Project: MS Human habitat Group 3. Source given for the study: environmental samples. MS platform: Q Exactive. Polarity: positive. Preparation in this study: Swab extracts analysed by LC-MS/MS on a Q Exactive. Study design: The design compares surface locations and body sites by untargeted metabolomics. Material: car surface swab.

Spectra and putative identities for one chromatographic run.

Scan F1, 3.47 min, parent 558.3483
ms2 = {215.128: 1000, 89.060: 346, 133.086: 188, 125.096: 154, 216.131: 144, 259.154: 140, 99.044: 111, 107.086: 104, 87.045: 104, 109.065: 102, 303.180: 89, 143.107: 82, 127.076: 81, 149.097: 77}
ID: C25H52NO12+; most likely C25H48O12 as [M+NH4]+. No structure assigned.
Peak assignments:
m/z 87.045 C4H7O2+
m/z 89.060 C4H9O2+
m/z 99.044 C5H7O2+
m/z 107.086 C8H11+
m/z 109.065 C7H9O+
m/z 127.076 C7H11O2+
m/z 133.086 C6H13O3+
m/z 143.107 C8H15O2+
m/z 149.097 C10H13O+
m/z 215.128 C11H19O4+
m/z 259.154 C13H23O5+
m/z 303.180 C15H27O6+
Possible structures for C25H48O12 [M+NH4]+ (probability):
O=C(O)CCCCCCCC(=O)OCCOCCOCCOCCOCCOCCOCCOCCO (in silico) (9%)
O=C(CCCCCCCC(=O)OCCOCCOCCOCCO)OCCOCCOCCOCCO (in silico) (4%)
none of these (87%)

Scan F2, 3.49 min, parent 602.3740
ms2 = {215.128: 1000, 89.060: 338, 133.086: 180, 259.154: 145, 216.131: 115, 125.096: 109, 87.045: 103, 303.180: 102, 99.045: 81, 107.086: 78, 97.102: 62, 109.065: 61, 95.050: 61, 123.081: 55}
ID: C27H56NO13+; most likely C27H52O13 as [M+NH4]+. No structure assigned.
Peak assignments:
m/z 87.045 C4H7O2+
m/z 89.060 C4H9O2+
m/z 95.050 C6H7O+
m/z 97.102 C7H13+
m/z 99.045 C5H7O2+
m/z 107.086 C8H11+
m/z 109.065 C7H9O+
m/z 133.086 C6H13O3+
m/z 215.128 C11H19O4+
m/z 259.154 C13H23O5+
m/z 303.180 C15H27O6+
Possible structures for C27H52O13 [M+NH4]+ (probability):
O=C(O)CCCCCCCC(=O)OCCOCCOCCOCCOCCOCCOCCOCCOCCO (in silico) (15%)
O=C(CCCCCCCC(=O)OCCOCCOCCOCCOCCO)OCCOCCOCCOCCO (in silico) (7%)
none of these (78%)

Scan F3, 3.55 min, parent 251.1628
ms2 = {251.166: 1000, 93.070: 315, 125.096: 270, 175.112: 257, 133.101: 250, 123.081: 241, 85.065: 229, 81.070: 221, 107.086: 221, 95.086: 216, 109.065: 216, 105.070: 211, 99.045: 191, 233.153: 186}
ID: Composition C15H23O3+; not identified further.
Peak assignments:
m/z 81.070 C6H9+
m/z 85.065 C5H9O+
m/z 93.070 C7H9+
m/z 95.086 C7H11+
m/z 99.045 C5H7O2+
m/z 105.070 C8H9+
m/z 107.086 C8H11+
m/z 109.065 C7H9O+
m/z 133.101 C10H13+
m/z 175.112 C12H15O+
m/z 233.153 C15H21O2+
m/z 251.166 precursor

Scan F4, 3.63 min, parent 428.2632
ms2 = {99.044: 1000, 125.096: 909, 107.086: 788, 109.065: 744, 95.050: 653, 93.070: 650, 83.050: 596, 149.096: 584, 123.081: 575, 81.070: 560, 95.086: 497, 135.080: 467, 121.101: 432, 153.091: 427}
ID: Composition C22H38NO7+; not identified further.
Peak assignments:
m/z 81.070 C6H9+
m/z 83.050 C5H7O+
m/z 93.070 C7H9+
m/z 95.050 C6H7O+
m/z 95.086 C7H11+
m/z 99.044 C5H7O2+
m/z 107.086 C8H11+
m/z 109.065 C7H9O+
m/z 121.101 C9H13+
m/z 149.096 C10H13O+
m/z 153.091 C9H13O2+

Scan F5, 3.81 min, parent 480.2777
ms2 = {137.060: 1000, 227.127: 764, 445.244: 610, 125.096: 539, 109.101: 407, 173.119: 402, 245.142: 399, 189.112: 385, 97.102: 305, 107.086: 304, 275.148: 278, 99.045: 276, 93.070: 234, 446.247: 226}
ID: Composition C22H42NO10+; not identified further.
Peak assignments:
m/z 93.070 C7H9+
m/z 97.102 C7H13+
m/z 99.045 C5H7O2+
m/z 107.086 C8H11+
m/z 109.101 C8H13+
m/z 137.060 C8H9O2+
m/z 173.119 C12H15N+•
m/z 189.112 C9H17O4+
m/z 227.127 C12H19O4+
m/z 245.142 C15H19NO2+•
m/z 445.244 C22H37O9+

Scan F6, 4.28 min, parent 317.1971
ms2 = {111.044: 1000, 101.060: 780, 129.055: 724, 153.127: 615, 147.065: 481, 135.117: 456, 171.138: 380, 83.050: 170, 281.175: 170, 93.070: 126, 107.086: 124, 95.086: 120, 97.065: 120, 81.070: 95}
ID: C16H29O6+; most likely C16H28O6 as [M+H]+. No structure assigned.
Peak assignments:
m/z 81.070 C6H9+
m/z 83.050 C5H7O+
m/z 93.070 C7H9+
m/z 95.086 C7H11+
m/z 97.065 C6H9O+
m/z 101.060 C5H9O2+
m/z 107.086 C8H11+
m/z 111.044 C6H7O2+
m/z 129.055 C6H9O3+
m/z 135.117 C10H15+
m/z 147.065 C6H11O4+
m/z 153.127 C10H17O+
m/z 171.138 C10H19O2+
m/z 281.175 C16H25O4+

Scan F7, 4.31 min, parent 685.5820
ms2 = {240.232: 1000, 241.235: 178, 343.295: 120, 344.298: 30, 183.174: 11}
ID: Composition C38H77N4O6+; not identified further.
Peak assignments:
m/z 240.232 C15H30NO+
m/z 343.295 C19H39N2O3+
Possible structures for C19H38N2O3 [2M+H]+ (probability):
Lauramidopropyl betaine, CCCCCCCCCCCC(=O)NCCC[N+](C)(C)CC(=O)[O-] (30%)
none of these (70%)

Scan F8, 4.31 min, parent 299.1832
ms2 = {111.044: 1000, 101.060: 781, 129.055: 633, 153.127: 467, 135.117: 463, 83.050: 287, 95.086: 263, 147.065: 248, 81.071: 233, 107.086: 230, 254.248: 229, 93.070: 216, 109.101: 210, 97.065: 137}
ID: Composition C16H27O5+; not identified further.
Peak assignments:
m/z 81.071 C6H9+
m/z 83.050 C5H7O+
m/z 93.070 C7H9+
m/z 95.086 C7H11+
m/z 97.065 C6H9O+
m/z 101.060 C5H9O2+
m/z 107.086 C8H11+
m/z 109.101 C8H13+
m/z 111.044 C6H7O2+
m/z 129.055 C6H9O3+
m/z 135.117 C10H15+
m/z 147.065 C6H11O4+
m/z 153.127 C10H17O+

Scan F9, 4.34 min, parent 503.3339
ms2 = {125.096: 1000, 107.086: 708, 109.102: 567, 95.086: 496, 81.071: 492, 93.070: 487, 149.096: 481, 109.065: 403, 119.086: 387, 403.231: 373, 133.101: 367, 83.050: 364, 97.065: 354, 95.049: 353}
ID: Composition C30H47O6+; not identified further.
Peak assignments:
m/z 81.071 C6H9+
m/z 83.050 C5H7O+
m/z 93.070 C7H9+
m/z 95.049 C6H7O+
m/z 95.086 C7H11+
m/z 97.065 C6H9O+
m/z 107.086 C8H11+
m/z 109.065 C7H9O+
m/z 109.102 C8H13+
m/z 119.086 C9H11+
m/z 133.101 C10H13+
m/z 149.096 C10H13O+

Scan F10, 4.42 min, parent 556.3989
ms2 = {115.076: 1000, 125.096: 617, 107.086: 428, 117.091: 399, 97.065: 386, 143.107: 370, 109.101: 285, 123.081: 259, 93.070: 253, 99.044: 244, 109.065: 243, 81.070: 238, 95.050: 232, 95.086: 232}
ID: Level 4: C34H54NO5+.
Peak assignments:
m/z 81.070 C6H9+
m/z 93.070 C7H9+
m/z 95.050 C6H7O+
m/z 95.086 C7H11+
m/z 97.065 C6H9O+
m/z 99.044 C5H7O2+
m/z 107.086 C8H11+
m/z 109.065 C7H9O+
m/z 109.101 C8H13+
m/z 115.076 C6H11O2+
m/z 117.091 C6H13O2+
m/z 143.107 C8H15O2+

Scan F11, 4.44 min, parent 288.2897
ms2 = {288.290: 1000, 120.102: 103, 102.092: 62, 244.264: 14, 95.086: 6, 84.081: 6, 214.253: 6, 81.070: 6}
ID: C17H38NO2+; most likely C17H38NO2 as [M]+. No structure assigned. Likely class: Organonitrogen compounds.
Peak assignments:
m/z 81.070 C6H9+
m/z 84.081 C5H10N+
m/z 95.086 C7H11+
m/z 102.092 C5H12NO+
m/z 120.102 C5H14NO2+
m/z 214.253 C14H32N+
m/z 244.264 C15H34NO+
m/z 288.290 precursor
Possible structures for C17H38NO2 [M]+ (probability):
dodecyl-bis(2-hydroxyethyl)-methylazanium, CCCCCCCCCCCC[N+](C)(CCO)CCO (24%)
2,3-dihydroxypropyl-dodecyl-dimethylazanium, CCCCCCCCCCCC[N+](C)(C)CC(O)CO (16%)
none of these (60%)

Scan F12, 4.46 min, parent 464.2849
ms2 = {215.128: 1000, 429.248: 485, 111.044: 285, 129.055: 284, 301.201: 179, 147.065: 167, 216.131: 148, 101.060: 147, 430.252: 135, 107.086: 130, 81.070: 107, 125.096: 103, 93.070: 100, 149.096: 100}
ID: C22H42NO9+; most likely C22H38O9 as [M+NH4]+. No structure assigned. Likely class: Carboxylic acids and derivatives.
Peak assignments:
m/z 81.070 C6H9+
m/z 93.070 C7H9+
m/z 101.060 C5H9O2+
m/z 107.086 C8H11+
m/z 111.044 C6H7O2+
m/z 129.055 C6H9O3+
m/z 147.065 C6H11O4+
m/z 149.096 C10H13O+
m/z 215.128 C11H19O4+
m/z 301.201 C16H29O5+
m/z 429.248 C22H37O8+

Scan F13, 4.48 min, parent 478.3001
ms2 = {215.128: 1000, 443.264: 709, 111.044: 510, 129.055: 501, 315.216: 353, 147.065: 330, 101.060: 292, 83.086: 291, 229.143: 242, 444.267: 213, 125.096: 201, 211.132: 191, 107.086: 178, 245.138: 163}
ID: C23H44NO9+; most likely C23H40O9 as [M+NH4]+. No structure assigned.
Peak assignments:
m/z 83.086 C6H11+
m/z 101.060 C5H9O2+
m/z 107.086 C8H11+
m/z 111.044 C6H7O2+
m/z 129.055 C6H9O3+
m/z 147.065 C6H11O4+
m/z 211.132 C12H19O3+
m/z 215.128 C11H19O4+
m/z 229.143 C12H21O4+
m/z 245.138 C12H21O5+
m/z 315.216 C17H31O5+
m/z 443.264 C23H39O8+

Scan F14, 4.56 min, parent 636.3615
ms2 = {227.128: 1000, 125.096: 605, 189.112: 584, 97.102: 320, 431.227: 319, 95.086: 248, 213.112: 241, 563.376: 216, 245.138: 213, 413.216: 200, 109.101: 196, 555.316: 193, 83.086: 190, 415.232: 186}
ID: C30H54NO13+; most likely C30H50O13 as [M+NH4]+. No structure assigned.
Peak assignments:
m/z 83.086 C6H11+
m/z 95.086 C7H11+
m/z 97.102 C7H13+
m/z 109.101 C8H13+
m/z 189.112 C9H17O4+
m/z 213.112 C11H17O4+
m/z 227.128 C12H19O4+
m/z 245.138 C12H21O5+
m/z 413.216 C21H33O8+
m/z 415.232 C21H35O8+
m/z 431.227 C21H35O9+
m/z 555.316 C29H47O10+

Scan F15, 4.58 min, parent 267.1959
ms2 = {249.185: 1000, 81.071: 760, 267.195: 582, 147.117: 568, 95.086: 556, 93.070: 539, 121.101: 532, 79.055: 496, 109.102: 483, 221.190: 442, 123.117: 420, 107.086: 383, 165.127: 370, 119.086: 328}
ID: Composition C16H27O3+; not identified further.
Peak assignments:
m/z 79.055 C6H7+
m/z 81.071 C6H9+
m/z 93.070 C7H9+
m/z 95.086 C7H11+
m/z 107.086 C8H11+
m/z 109.102 C8H13+
m/z 119.086 C9H11+
m/z 121.101 C9H13+
m/z 123.117 C9H15+
m/z 147.117 C11H15+
m/z 165.127 C11H17O+
m/z 221.190 C15H25O+
m/z 249.185 C16H25O2+
m/z 267.195 precursor

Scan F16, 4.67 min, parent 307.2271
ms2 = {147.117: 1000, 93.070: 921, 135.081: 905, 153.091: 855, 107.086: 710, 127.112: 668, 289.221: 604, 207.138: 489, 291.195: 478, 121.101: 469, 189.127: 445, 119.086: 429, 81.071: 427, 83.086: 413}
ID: C19H31O3+; most likely C19H30O3 as [M+H]+. No structure assigned.
Peak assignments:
m/z 81.071 C6H9+
m/z 83.086 C6H11+
m/z 93.070 C7H9+
m/z 107.086 C8H11+
m/z 119.086 C9H11+
m/z 121.101 C9H13+
m/z 127.112 C8H15O+
m/z 147.117 C11H15+
m/z 153.091 C9H13O2+
m/z 189.127 C13H17O+
m/z 207.138 C13H19O2+
m/z 291.195 C18H27O3+

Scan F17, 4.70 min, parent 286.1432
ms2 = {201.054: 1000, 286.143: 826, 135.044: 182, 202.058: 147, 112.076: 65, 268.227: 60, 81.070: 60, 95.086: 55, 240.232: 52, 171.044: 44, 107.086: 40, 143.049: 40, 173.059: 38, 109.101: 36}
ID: Level 3: C17H19NO3 | [M+H]+ | Piperine or isomer | O=C(C=CC=Cc1ccc2c(c1)OCO2)N1CCCCC1. Compound class: Alkaloids and derivatives.
Peak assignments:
m/z 112.076 C6H10NO+
m/z 135.044 C8H7O2+
m/z 143.049 C10H7O+
m/z 171.044 C11H7O2+
m/z 173.059 C11H9O2+
m/z 201.054 C12H9O3+
m/z 286.143 precursor

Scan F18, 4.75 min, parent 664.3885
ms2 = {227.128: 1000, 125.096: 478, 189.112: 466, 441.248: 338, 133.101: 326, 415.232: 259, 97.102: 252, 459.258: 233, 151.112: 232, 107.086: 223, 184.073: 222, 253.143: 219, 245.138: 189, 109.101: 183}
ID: C32H58NO13+; most likely C32H54O13 as [M+NH4]+. No structure assigned.
Peak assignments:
m/z 97.102 C7H13+
m/z 107.086 C8H11+
m/z 109.101 C8H13+
m/z 133.101 C10H13+
m/z 151.112 C10H15O+
m/z 184.073 C9H12O4+•
m/z 189.112 C9H17O4+
m/z 227.128 C12H19O4+
m/z 245.138 C12H21O5+
m/z 253.143 C14H21O4+
m/z 415.232 C21H35O8+
m/z 441.248 C23H37O8+
m/z 459.258 C23H39O9+

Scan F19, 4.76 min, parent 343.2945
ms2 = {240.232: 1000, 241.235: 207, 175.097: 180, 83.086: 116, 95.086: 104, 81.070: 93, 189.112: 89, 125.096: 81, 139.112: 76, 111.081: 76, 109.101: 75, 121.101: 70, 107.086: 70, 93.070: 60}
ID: Composition C19H39N2O3+; not identified further.
Peak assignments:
m/z 81.070 C6H9+
m/z 83.086 C6H11+
m/z 93.070 C7H9+
m/z 95.086 C7H11+
m/z 107.086 C8H11+
m/z 109.101 C8H13+
m/z 111.081 C7H11O+
m/z 121.101 C9H13+
m/z 139.112 C9H15O+
m/z 240.232 C15H30NO+

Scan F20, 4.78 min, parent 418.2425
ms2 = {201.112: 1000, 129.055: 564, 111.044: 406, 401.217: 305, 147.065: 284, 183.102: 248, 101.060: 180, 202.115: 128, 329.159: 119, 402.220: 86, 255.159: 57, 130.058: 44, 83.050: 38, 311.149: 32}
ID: Best ion formula, uncertain: C20H36NO8+. Another ion of the same compound would help confirm this.
Peak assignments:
m/z 101.060 C5H9O2+
m/z 111.044 C6H7O2+
m/z 129.055 C6H9O3+
m/z 147.065 C6H11O4+
m/z 183.102 C10H15O3+
m/z 201.112 C10H17O4+
m/z 255.159 C14H23O4+
m/z 329.159 C16H25O7+
m/z 401.217 C20H33O8+

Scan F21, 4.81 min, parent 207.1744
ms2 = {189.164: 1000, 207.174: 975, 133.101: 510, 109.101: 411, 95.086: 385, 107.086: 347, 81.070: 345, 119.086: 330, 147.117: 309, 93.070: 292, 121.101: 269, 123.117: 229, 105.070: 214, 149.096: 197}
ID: Composition C14H23O+; not identified further.
Peak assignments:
m/z 81.070 C6H9+
m/z 93.070 C7H9+
m/z 95.086 C7H11+
m/z 105.070 C8H9+
m/z 107.086 C8H11+
m/z 109.101 C8H13+
m/z 119.086 C9H11+
m/z 121.101 C9H13+
m/z 123.117 C9H15+
m/z 133.101 C10H13+
m/z 147.117 C11H15+
m/z 149.096 C10H13O+
m/z 189.164 C14H21+
m/z 207.174 precursor

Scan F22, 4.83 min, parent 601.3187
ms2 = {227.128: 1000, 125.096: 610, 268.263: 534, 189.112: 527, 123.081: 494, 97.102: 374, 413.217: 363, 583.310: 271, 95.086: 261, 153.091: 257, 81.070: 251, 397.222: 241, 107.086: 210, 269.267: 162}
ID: C30H49O12+; most likely C30H48O12 as [M+H]+. No structure assigned.
Peak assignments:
m/z 81.070 C6H9+
m/z 95.086 C7H11+
m/z 97.102 C7H13+
m/z 107.086 C8H11+
m/z 153.091 C9H13O2+
m/z 189.112 C9H17O4+
m/z 227.128 C12H19O4+
m/z 397.222 C21H33O7+
m/z 413.217 C21H33O8+

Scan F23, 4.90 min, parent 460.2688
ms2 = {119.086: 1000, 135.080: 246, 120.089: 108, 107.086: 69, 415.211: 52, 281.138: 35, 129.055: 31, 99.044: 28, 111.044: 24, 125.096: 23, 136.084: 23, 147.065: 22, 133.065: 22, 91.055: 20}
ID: C25H35N5NaO2+ fits the precursor and fragments; [M+Na]+ of C25H35N5O2. Structure not assigned.
Peak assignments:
m/z 107.086 C8H11+
m/z 119.086 C9H11+
m/z 415.211 C23H28N4NaO2+

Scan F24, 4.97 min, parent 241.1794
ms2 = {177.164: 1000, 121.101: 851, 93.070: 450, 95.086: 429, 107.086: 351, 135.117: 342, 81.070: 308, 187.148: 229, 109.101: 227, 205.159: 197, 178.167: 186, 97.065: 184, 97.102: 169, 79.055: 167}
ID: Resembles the [M+H-H2O]+ spectrum of Brassylic acid (O=C(O)CCCCCCCCCCCC(=O)O, m/z 227.1642); the precursor differs by +CH2. Ion formula C14H25O3+. The scaffold is a hypothesis.
Peak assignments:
m/z 79.055 C6H7+
m/z 81.070 C6H9+
m/z 93.070 C7H9+
m/z 95.086 C7H11+
m/z 97.065 C6H9O+
m/z 97.102 C7H13+
m/z 107.086 C8H11+
m/z 109.101 C8H13+
m/z 121.101 C9H13+
m/z 135.117 C10H15+
m/z 177.164 C13H21+
m/z 187.148 C14H19+
m/z 205.159 C14H21O+

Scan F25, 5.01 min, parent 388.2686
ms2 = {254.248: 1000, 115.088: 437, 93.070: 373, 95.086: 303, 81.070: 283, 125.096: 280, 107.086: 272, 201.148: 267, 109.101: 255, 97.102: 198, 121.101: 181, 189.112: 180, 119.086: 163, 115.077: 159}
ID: Composition C20H38NO6+; not identified further.
Peak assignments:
m/z 81.070 C6H9+
m/z 93.070 C7H9+
m/z 95.086 C7H11+
m/z 97.102 C7H13+
m/z 107.086 C8H11+
m/z 109.101 C8H13+
m/z 119.086 C9H11+
m/z 121.101 C9H13+
m/z 189.112 C9H17O4+
m/z 201.148 C11H21O3+
m/z 254.248 C16H32NO+

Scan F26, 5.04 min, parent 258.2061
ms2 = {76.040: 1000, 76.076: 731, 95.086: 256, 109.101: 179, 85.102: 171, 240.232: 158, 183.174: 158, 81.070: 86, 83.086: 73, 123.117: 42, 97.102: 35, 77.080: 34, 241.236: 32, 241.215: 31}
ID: C14H27NO3, [M+H]+: N-Lauroylglycine or an isomer (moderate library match). CCCCCCCCCCCC(=O)NCC(=O)O Branching and double-bond position are not determined by this spectrum. (Organic acids and derivatives > Carboxylic acids and derivatives).
Peak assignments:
m/z 76.040 C2H6NO2+
m/z 81.070 C6H9+
m/z 83.086 C6H11+
m/z 85.102 C6H13+
m/z 95.086 C7H11+
m/z 97.102 C7H13+
m/z 109.101 C8H13+
m/z 123.117 C9H15+
m/z 183.174 C12H23O+

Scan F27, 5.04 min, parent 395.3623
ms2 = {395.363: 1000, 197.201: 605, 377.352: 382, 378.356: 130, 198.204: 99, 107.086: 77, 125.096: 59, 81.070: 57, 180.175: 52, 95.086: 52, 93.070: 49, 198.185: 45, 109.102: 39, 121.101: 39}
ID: Composition C24H47N2O2+; not identified further.
Peak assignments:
m/z 81.070 C6H9+
m/z 93.070 C7H9+
m/z 95.086 C7H11+
m/z 107.086 C8H11+
m/z 109.102 C8H13+
m/z 121.101 C9H13+
m/z 180.175 C12H22N+
m/z 197.201 C12H25N2+
m/z 198.185 C12H24NO+
m/z 377.352 C24H45N2O+
m/z 395.363 precursor

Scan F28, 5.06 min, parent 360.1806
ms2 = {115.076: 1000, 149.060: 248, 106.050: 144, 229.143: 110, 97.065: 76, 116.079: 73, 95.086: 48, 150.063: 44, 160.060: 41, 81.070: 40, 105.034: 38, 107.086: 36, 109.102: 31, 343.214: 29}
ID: Composition C20H26NO5+; not identified further.
Peak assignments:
m/z 95.086 C7H11+
m/z 97.065 C6H9O+
m/z 115.076 C6H11O2+
m/z 149.060 C9H9O2+
m/z 160.060 C6H10NO4+
m/z 229.143 C12H21O4+

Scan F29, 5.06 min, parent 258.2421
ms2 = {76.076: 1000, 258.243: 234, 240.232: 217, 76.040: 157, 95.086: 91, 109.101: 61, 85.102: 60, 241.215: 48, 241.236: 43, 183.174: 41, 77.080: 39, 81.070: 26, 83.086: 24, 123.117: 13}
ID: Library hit: Lauric isopropanolamide; C15H31NO2; [M+H]+; CCCCCCCCCCCC(=O)NCC(C)O. The spectrum does not place double bonds or branches. Compound class: Lipids and lipid-like molecules > Fatty Acyls.
Peak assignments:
m/z 76.076 C3H10NO+
m/z 81.070 C6H9+
m/z 83.086 C6H11+
m/z 85.102 C6H13+
m/z 95.086 C7H11+
m/z 109.101 C8H13+
m/z 123.117 C9H15+
m/z 183.174 C12H23O+
m/z 240.232 C15H30NO+
m/z 258.243 precursor

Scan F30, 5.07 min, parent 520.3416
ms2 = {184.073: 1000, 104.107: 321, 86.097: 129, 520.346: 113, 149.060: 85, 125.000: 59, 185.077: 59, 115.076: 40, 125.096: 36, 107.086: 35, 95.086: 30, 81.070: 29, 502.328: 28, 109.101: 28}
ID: Composition C26H51NO7P+; not identified further. Likely class: Glycerophospholipids.
Peak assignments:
m/z 86.097 C5H12N+
m/z 104.107 C5H14NO+
m/z 115.076 C6H11O2+
m/z 125.000 C2H6O4P+
m/z 149.060 C9H9O2+
m/z 184.073 C5H15NO4P+
m/z 520.346 precursor
